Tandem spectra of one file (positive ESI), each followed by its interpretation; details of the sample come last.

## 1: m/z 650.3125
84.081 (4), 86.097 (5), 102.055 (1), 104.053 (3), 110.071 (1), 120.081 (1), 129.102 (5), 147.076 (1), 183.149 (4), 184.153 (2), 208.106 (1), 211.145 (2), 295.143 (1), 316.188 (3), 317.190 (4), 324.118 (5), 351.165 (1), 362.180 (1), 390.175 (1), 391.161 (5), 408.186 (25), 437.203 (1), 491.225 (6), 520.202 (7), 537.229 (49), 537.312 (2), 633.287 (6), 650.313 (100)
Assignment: C27H45N7NaO10+; most likely C27H45N7O10 as [M+Na]+. No structure assigned. tR 124 s.
Peak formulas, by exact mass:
650.313 C27H45N7NaO10+ precursor
633.287 C27H42N6NaO10+ (NH3 lost)
520.202 C21H31N5NaO9+ (C6H14N2O lost)
183.149 C10H19N2O+
129.102 C6H13N2O+
86.097 C5H12N+
84.081 C5H10N+

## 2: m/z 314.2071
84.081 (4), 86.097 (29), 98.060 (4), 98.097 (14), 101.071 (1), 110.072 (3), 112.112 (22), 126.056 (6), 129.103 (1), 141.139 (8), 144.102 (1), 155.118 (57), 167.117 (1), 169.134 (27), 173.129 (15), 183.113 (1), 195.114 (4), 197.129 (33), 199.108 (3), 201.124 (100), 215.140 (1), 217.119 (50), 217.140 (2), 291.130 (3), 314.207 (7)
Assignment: Ion formula C15H28N3O4+; adduct and structure open. Class: Carboxylic acids and derivatives. tR 124 s.
Peak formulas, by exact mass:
314.207 C15H28N3O4+ precursor
217.119 C9H17N2O4+ (C6H11N lost)
201.124 C9H17N2O3+ (C6H11NO lost)
197.129 C10H17N2O2+ (C5H11NO2 lost)
173.129 C8H17N2O2+ (C7H11NO2 lost)
169.134 C9H17N2O+ (C6H11NO3 lost)
155.118 C8H15N2O+ (C7H13NO3 lost)
141.139 C8H17N2+ (C7H11NO4 lost)
126.056 C6H8NO2+ (C9H20N2O2 lost)
112.112 C7H14N+
98.097 C6H12N+
98.060 C5H8NO+
86.097 C5H12N+

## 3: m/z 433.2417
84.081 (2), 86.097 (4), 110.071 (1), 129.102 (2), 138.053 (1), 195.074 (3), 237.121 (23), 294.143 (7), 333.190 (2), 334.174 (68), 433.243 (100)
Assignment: C20H34N4NaO5+; most likely C20H34N4O5 as [M+Na]+. No structure assigned. tR 125 s.
Peak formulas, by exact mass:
433.243 C20H34N4NaO5+ precursor
334.174 C15H25N3NaO4+ (C5H9NO lost)
294.143 C12H21N3NaO4+ (C8H13NO lost)
237.121 C10H18N2NaO3+ (C10H16N2O2 lost)
86.097 C5H12N+

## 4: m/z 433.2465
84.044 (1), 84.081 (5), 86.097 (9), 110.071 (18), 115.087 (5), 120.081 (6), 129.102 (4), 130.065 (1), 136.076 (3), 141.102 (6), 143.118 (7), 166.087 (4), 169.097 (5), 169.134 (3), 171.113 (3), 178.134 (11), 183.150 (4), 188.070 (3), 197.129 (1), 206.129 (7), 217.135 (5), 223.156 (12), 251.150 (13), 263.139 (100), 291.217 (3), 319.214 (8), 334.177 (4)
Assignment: C22H33N4O5+; most likely C22H32N4O5 as [M+H]+. No structure assigned. Class: Polypeptides. tR 134 s.
Peak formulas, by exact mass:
319.214 C17H27N4O2+ (C5H6O3 lost)
263.139 C14H19N2O3+ (C8H14N2O2 lost)
251.150 C12H19N4O2+ (C10H14O3 lost)
223.156 C11H19N4O+
217.135 C13H17N2O+
206.129 C11H16N3O+
183.150 C10H19N2O+
178.134 C10H16N3+
169.097 C8H13N2O2+
143.118 C7H15N2O+
141.102 C7H13N2O+
120.081 C8H10N+
115.087 C5H11N2O+
110.071 C5H8N3+
86.097 C5H12N+
84.081 C5H10N+
Candidates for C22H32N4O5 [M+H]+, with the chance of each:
24% CC(N)C(=O)NC(C(=O)N1CCCC1C(=O)NC(Cc1ccccc1)C(=O)O)C(C)C
11% CC(NC(=O)C(N)C(C)C)C(=O)N1CCCC1C(=O)NC(Cc1ccccc1)C(=O)O (in silico)
65% none of these

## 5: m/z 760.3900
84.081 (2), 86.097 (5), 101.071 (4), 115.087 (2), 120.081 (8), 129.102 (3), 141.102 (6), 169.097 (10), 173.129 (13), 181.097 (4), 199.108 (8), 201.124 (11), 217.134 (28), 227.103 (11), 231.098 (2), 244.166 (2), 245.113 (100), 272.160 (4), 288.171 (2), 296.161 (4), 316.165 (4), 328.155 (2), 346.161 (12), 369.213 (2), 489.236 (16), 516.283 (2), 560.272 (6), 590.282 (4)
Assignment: C36H54N7O11+; most likely C36H53N7O11 as [M+H]+. No structure assigned. Class: Polypeptides. tR 141 s.
Peak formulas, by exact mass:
560.272 C27H38N5O8+
316.165 C17H22N3O3+
245.113 C10H17N2O5+
227.103 C10H15N2O4+
217.134 C13H17N2O+
201.124 C9H17N2O3+
199.108 C9H15N2O3+
173.129 C8H17N2O2+
169.097 C8H13N2O2+
141.102 C7H13N2O+
120.081 C8H10N+
86.097 C5H12N+

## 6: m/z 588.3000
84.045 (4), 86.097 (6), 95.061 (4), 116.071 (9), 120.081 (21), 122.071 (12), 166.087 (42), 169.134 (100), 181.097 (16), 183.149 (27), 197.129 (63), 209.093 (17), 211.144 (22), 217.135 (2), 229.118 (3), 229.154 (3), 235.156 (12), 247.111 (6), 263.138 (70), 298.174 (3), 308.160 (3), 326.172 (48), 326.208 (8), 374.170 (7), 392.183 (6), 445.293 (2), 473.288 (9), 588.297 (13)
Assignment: C29H42N5O8+; most likely C29H41N5O8 as [M+H]+. No structure assigned. Class: Polypeptides. tR 144 s.
Peak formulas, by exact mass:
588.297 C29H42N5O8+ precursor
392.183 C19H26N3O6+ (C10H16N2O2 lost)
374.170 C19H24N3O5+
326.208 C16H28N3O4+
326.172 C15H24N3O5+
263.138 C12H17N5O2+•
247.111 C18H15O+
235.156 C12H19N4O+
211.144 C11H19N2O2+
209.093 C10H13N2O3+
197.129 C10H17N2O2+
183.149 C10H19N2O+
181.097 C9H13N2O2+
169.134 C9H17N2O+
166.087 C9H12NO2+
122.071 C6H8N3+
120.081 C8H10N+
116.071 C5H10NO2+
86.097 C5H12N+
Candidates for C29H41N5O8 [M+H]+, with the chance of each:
49% CC(C)C(NC(=O)C1CCCN1)C(=O)NC(CCC(=O)O)C(=O)N1CCCC1C(=O)NC(Cc1ccccc1)C(=O)O
51% none of these

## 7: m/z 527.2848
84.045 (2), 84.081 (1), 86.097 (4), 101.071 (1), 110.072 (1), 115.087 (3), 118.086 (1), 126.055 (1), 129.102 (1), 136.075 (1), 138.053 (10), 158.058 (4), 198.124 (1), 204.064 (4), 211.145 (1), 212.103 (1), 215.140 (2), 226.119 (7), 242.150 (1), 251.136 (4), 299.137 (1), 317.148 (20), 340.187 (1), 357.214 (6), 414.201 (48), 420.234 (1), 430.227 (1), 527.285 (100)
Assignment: C26H40N4NaO6+; most likely C26H40N4O6 as [M+Na]+. No structure assigned. tR 153 s.
Peak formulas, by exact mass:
527.285 C26H40N4NaO6+ precursor
414.201 C20H29N3NaO5+ (C6H11NO lost)
317.148 C15H22N2NaO4+
226.119 C10H16N3O3+
204.064 C9H11NNaO3+
158.058 C8H9NNaO+
138.053 C5H9NNaO2+
115.087 C5H11N2O+
86.097 C5H12N+
Candidates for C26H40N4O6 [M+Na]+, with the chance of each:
12% CCC(C)C(NC(=O)C1CCCN1C(=O)C(NC(=O)C(N)Cc1ccc(O)cc1)C(C)CC)C(=O)O
3% CCC(C)C(NC(=O)C1CCCN1C(=O)C(CC(C)C)NC(=O)C(N)Cc1ccc(O)cc1)C(=O)O (in silico)
85% none of these

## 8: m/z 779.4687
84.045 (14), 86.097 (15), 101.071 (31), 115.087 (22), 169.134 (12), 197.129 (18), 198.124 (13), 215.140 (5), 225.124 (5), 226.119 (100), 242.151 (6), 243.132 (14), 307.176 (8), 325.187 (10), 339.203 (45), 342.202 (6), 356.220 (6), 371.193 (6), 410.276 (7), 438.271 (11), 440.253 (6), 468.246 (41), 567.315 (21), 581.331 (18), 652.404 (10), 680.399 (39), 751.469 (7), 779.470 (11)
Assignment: C37H63N8O10+; most likely C37H62N8O10 as [M+H]+. No structure assigned. Class: Carboxylic acids and derivatives. tR 159 s.
Peak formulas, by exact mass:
779.470 C37H63N8O10+ precursor
751.469 C36H63N8O9+ (CO lost)
680.399 C32H54N7O9+ (C5H9NO lost)
567.315 C26H43N6O8+
468.246 C21H34N5O7+
356.220 C18H26N7O+
342.202 C16H28N3O5+
242.151 C11H20N3O3+
226.119 C10H16N3O3+
225.124 C11H17N2O3+
215.140 C10H19N2O3+
198.124 C9H16N3O2+
197.129 C10H17N2O2+
169.134 C9H17N2O+
115.087 C5H11N2O+
101.071 C4H9N2O+
86.097 C5H12N+
84.045 C4H6NO+

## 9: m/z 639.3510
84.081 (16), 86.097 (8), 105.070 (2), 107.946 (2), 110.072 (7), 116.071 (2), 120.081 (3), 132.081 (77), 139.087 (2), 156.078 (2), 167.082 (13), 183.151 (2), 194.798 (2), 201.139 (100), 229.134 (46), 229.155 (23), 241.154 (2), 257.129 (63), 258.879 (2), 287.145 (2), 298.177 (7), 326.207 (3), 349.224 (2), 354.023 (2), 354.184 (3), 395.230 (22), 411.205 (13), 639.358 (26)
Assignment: C33H47N6O7+; most likely C33H46N6O7 as [M+H]+. No structure assigned. tR 173 s.
Peak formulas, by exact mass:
639.358 C33H47N6O7+ precursor
395.230 C19H31N4O5+
298.177 C14H24N3O4+
257.129 C15H17N2O2+
229.155 C11H21N2O3+
229.134 C14H17N2O+
201.139 C13H17N2+
167.082 C8H11N2O2+
132.081 C9H10N+
110.072 C5H8N3+
86.097 C5H12N+
84.081 C5H10N+

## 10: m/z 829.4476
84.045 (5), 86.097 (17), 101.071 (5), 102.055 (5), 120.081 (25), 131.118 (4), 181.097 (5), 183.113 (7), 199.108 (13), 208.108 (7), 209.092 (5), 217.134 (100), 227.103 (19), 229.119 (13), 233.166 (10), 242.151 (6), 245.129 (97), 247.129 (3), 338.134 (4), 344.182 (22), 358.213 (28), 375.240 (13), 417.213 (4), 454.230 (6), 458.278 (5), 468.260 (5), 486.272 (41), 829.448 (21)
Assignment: C40H61N8O11+; most likely C40H60N8O11 as [M+H]+. No structure assigned. Class: Polypeptides. tR 185 s.
Peak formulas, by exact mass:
829.448 C40H61N8O11+ precursor
375.240 C20H31N4O3+
358.213 C20H28N3O3+
245.129 C14H17N2O2+
242.151 C11H20N3O3+
233.166 C14H21N2O+
229.119 C10H17N2O4+
227.103 C10H15N2O4+
217.134 C13H17N2O+
209.092 C10H13N2O3+
208.108 C10H14N3O2+
199.108 C9H15N2O3+
183.113 C9H15N2O2+
181.097 C9H13N2O2+
131.118 C6H15N2O+
120.081 C8H10N+
102.055 C4H8NO2+
101.071 C4H9N2O+
86.097 C5H12N+
84.045 C4H6NO+

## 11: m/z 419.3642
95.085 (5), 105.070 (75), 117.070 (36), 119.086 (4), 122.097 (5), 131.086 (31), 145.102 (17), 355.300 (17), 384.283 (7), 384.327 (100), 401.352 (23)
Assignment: C26H47N2O2+; most likely C26H46N2O2 as [M+H]+. No structure assigned. tR 287 s.
Peak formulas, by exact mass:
401.352 C26H45N2O+ (H2O lost)
384.327 C26H42NO+ (H2O + NH3 lost)
355.300 C25H39O+ (CH8N2O lost)
145.102 C11H13+
131.086 C10H11+
122.097 C8H12N+
119.086 C9H11+
117.070 C9H9+
105.070 C8H9+
95.085 C7H11+

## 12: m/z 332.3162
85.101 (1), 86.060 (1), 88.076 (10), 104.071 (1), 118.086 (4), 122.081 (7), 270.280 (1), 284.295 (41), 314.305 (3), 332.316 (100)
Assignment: C19H42NO3+; most likely C19H41NO3 as [M+H]+. No structure assigned. tR 302 s.
Peak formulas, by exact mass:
332.316 C19H42NO3+ precursor
314.305 C19H40NO2+ (H2O lost)
284.295 C18H38NO+ (CH4O2 lost)
122.081 C4H12NO3+
118.086 C5H12NO2+
88.076 C4H10NO+
Candidates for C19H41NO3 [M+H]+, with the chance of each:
20% CCCCCCCCCCCCCCC[N+]([O-])(CCO)CCO (in silico)
80% none of these

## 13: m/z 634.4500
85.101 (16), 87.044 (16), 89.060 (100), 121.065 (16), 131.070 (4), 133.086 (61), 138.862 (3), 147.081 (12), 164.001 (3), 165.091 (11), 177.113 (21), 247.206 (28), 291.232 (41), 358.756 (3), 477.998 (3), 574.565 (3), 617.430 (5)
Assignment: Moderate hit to Nonoxynol-9, CCCCCCCCCc1ccc(OCCOCCOCCOCCOCCOCCOCCOCCOCCO)cc1; C33H60O10 as [M+NH4]+. The formula is firmer than the structure. Belongs to Benzenoids / Phenol ethers. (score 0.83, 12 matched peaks). tR 321 s.
Peak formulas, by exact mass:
291.232 C19H31O2+
247.206 C17H27O+
177.113 C8H17O4+
165.091 C10H13O2+
147.081 C10H11O+
133.086 C6H13O3+
131.070 C6H11O3+
121.065 C8H9O+
89.060 C4H9O2+
87.044 C4H7O2+
85.101 C6H13+

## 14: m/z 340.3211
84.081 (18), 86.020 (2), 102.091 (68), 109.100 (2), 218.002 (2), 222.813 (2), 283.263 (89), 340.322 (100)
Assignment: Ion formula C21H42NO2+; adduct and structure open. May be an in-source fragment. tR 325 s.
Peak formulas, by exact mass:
340.322 C21H42NO2+ precursor
283.263 C18H35O2+ (C3H7N lost)
102.091 C5H12NO+
84.081 C5H10N+

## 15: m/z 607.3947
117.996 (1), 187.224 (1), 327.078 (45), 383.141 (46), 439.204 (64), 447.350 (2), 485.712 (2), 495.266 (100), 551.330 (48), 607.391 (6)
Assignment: C38H56O4P+; most likely C38H55O4P as [M+H]+. No structure assigned. Class: Organic phosphoric acids and derivatives. tR 335 s.
Peak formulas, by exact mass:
607.391 C38H56O4P+ precursor
551.330 C34H48O4P+ (C4H8 lost)
495.266 C30H40O4P+ (C8H16 lost)
439.204 C26H32O4P+ (C12H24 lost)
383.141 C22H24O4P+
327.078 C18H16O4P+
Candidates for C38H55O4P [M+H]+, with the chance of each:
15% CC(C)(C)c1ccc(OP(=O)(Oc2ccc(C(C)(C)C)cc2C(C)(C)C)Oc2ccc(C(C)(C)C)cc2C(C)(C)C)cc1 (in silico)
14% (2-tert-butylphenyl) bis(2,4-ditert-butylphenyl) phosphate, CC(C)(C)c1ccc(OP(=O)(Oc2ccccc2C(C)(C)C)Oc2ccc(C(C)(C)C)cc2C(C)(C)C)c(C(C)(C)C)c1
71% none of these

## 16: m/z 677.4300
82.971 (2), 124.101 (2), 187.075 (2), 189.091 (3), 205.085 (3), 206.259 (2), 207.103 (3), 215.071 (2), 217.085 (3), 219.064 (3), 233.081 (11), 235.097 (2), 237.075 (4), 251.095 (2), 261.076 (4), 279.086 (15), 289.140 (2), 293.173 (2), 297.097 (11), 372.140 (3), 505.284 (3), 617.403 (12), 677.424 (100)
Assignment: No annotation. tR 359 s.

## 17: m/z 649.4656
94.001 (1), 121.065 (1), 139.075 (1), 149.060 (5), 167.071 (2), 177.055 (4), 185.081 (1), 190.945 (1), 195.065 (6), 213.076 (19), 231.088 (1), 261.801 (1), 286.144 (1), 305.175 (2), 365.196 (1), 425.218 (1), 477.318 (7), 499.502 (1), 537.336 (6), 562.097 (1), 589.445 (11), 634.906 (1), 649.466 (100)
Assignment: C36H66NaO8+; most likely C36H66O8 as [M+Na]+. No structure assigned. Class: Carboxylic acids and derivatives. tR 394 s.
Peak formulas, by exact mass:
649.466 C36H66NaO8+ precursor
589.445 C34H62NaO6+ (C2H4O2 lost)
477.318 C26H46NaO6+ (C10H20O2 lost)
305.175 C18H25O4+
213.076 C10H13O5+
195.065 C10H11O4+
185.081 C9H13O4+
177.055 C10H9O3+
167.071 C9H11O3+
149.060 C9H9O2+
139.075 C8H11O2+
121.065 C8H9O+

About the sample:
Organism or sample type: Bacillus subtilis
Acquired on: Q Exactive
Run details: material: whole cells; medium: LB
Dataset: Bacilus subtilis fungus interaction II
Repository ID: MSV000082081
